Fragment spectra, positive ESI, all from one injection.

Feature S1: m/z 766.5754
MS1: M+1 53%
**LARGE (over 10%)** 95.0853 [C7H11+] 121.1010 184.0731 [C5H15NO4P+] 477.3575 497.3476 521.4564 [C33H61O4+] 523.3629 551.3939 591.4976 733.5958
-> ether phosphatidylcholine; PC O-36:5; C44H80NO7P; [M+H]+. RT 7.0 min. Collision energy 35.

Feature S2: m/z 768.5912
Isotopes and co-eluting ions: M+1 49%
**LARGE (over 10%)** 184.0732 [C5H15NO4P+] 768.5903 [C44H83NO7P+ (precursor)]
**SMALL (up to 10%)** 86.0963 [C5H12N+] 124.9997 [C2H6O4P+]
-> Level 3: PC O-36:4 | C44H82NO7P | [M+H]+. RT 7.1 min. Collision energy 35.

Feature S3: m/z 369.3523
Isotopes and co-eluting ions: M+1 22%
**LARGE (over 10%)** 81.0696 [C6H9+] 93.0697 [C7H9+] 95.0853 [C7H11+] 109.1009 [C8H13+] 119.0853 [C9H11+] 135.1166 147.1166 [C11H15+] 161.1323 [C12H17+] 175.1478 [C13H19+] 369.3523 [C27H45+ (precursor)]
-> Composition C27H45+; not identified further. Likely class: Steroids and steroid derivatives. RT 7.2 min. Collision energy 35.

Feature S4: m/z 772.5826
**LARGE (over 10%)** 184.0732 [C5H15NO4P+] 772.5904 [C43H83NO8P+ (precursor)]
**SMALL (up to 10%)** 86.0963 [C5H12N+] 89.0595 124.9996 [C2H6O4P+] 133.0857 313.2737 [C19H37O3+] 549.4876 [C35H65O4+] 755.5878
-> Ion formula probably C43H83NO8P+. RT 7.2 min. Collision energy 35.

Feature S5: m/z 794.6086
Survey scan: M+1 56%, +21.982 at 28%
**LARGE (over 10%)** 184.0733 [C5H15NO4P+] 794.6053 [C46H85NO7P+ (precursor)]
**SMALL (up to 10%)** 86.0963 [C5H12N+] 95.0853 [C7H11+] 121.1010 124.9996 [C2H6O4P+] 547.4741 759.6147
-> [M+H]+ of PC O-38:5, C46H84NO7P (rule-based lipid annotation). Only the total of carbons and double bonds is known. RT 7.2 min. Collision energy 35.

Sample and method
Source: Homo sapiens
Mass spectrometer: Obitrap ID-X Tribrid
Study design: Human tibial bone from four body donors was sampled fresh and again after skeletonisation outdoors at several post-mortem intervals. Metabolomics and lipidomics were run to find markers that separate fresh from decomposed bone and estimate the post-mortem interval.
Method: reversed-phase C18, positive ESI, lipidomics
Time: 872 days post-mortem
Material: tibial bone
Clinical group: deceased body donor
Decomposition stage: Skeletonised
Dataset: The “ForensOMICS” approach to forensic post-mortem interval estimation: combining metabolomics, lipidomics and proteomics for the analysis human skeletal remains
